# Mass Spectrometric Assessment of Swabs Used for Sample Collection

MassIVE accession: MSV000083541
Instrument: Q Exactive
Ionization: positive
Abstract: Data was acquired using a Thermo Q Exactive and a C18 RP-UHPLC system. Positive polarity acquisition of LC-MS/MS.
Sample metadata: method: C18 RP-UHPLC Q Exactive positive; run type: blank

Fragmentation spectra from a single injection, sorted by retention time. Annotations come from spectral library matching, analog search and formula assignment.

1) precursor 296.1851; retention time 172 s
71.0859|4 = C5H11+
95.0858|3 = C7H11+
96.0809|12 = C6H10N+
97.0889|4
99.0805|4 = C6H11O+
124.0759|27 = C7H10NO+
125.0600|7 = C7H9O2+
125.0839|17
126.0916|36 = C7H12NO+
127.1120|5 = C8H15O+
163.1120|4 = C11H15O+
165.0551|3 = C9H9O3+
180.1019|6 = C10H14NO2+
181.0863|9 = C10H13O3+
191.1069|4 = C12H15O2+
198.1128|9 = C10H16NO3+ loss of C6H10O
209.1175|19 = C12H17O3+ loss of C4H9NO
210.1210|4
211.0760|9
237.0911|8
238.0943|3
250.1804|10 = C15H24NO2+ loss of CH2O2
253.0858|4
268.1909|4 = C15H26NO3+ loss of CO
277.1208|5
278.1268|3
278.1748|15 = C16H24NO3+ loss of H2O
296.1853|100 = precursor
Call: Best ion formula, uncertain: C16H26NO4+.

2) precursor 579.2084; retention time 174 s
89.0598|3
103.0392|2
145.0648|4 = C10H9O+
167.0707|100 = C9H11O3+
168.0746|4
173.0600|22 = C11H9O2+
181.0499|29 = C9H9O4+
205.0479|4
205.0865|5 = C12H13O3+
233.0815|11 = C13H13O4+
235.0972|7 = C13H15O4+
387.1447|12 = C21H23O7+
417.1553|10 = C22H25O8+
579.2094|11 = precursor
Call: Ion formula C28H35O13+; adduct and structure open. Class: Lignan glycosides.
Possible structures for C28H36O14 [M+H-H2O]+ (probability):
- COc1cc(C2OCC3(OC4OC(CO)C(O)C(O)C4O)C(c4cc(OC)c(O)c(OC)c4)OCC23)cc(OC)c1O: 15%
- not listed: 85%

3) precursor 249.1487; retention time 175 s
97.0651|15 = C6H9O+
99.0443|24 = C5H7O2+
105.0701|15 = C8H9+
107.0857|21 = C8H11+
109.0651|22 = C7H9O+
119.0857|17 = C9H11+
121.0650|19 = C8H9O+
123.0807|15
131.0859|32 = C10H11+
133.1016|14
135.0807|29
143.0857|17 = C11H11+
145.1015|28 = C11H13+
149.0964|14 = C10H13O+
159.0810|21 = C11H11O+ loss of C4H10O2
161.0965|20 = C11H13O+ loss of C4H8O2
163.1121|30 = C11H15O+ loss of C4H6O2
171.1172|47 = C13H15+ loss of C2H6O3
173.0965|24 = C12H13O+ loss of C3H8O2
185.1329|19 = C14H17+ loss of CH2O2 + H2O
187.0757|16 = C12H11O2+ loss of C3H10O
189.0918|15 = C12H13O2+ loss of C3H8O
189.1278|84 = C13H17O+ loss of C2H4O2
191.1071|46 = C12H15O2+ loss of C3H6O
203.1437|19 = C14H19O+ loss of CH2O2
213.1277|20 = C15H17O+ loss of 2 H2O
231.1385|61 = C15H19O2+ loss of H2O
249.1492|100 = precursor
Call: Ion formula C15H21O3+; adduct and structure open.

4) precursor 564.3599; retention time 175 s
87.0443|10 = C4H7O2+
89.0599|100 = C4H9O2+ from *CCOCCO
90.0632|2
131.0705|3 = C6H11O3+
133.0862|56
177.1125|14 = C8H17O4+ from *CCOCCOCCOCCO
Call: Putatively dodecaethylene glycol (C24H50O13, [M+NH4]+): OCCOCCOCCOCCOCCOCCOCCOCCOCCOCCOCCOCCO. Class: Organooxygen compounds.

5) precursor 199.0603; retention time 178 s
95.0493|24 = C6H7O+
123.0443|16 = C7H7O2+ loss of C2H4O3
125.0235|3 = C6H5O3+ loss of C3H6O2
140.0470|100 = C7H8O3+•
141.0503|3
155.0706|19 = C8H11O3+ loss of CO2
181.0499|6 = C9H9O4+ loss of H2O
Call: Putatively Syringic acid (C9H10O5, [M+H]+): COc1cc(C(=O)O)cc(OC)c1O. (Benzenoids / Benzene and substituted derivatives)
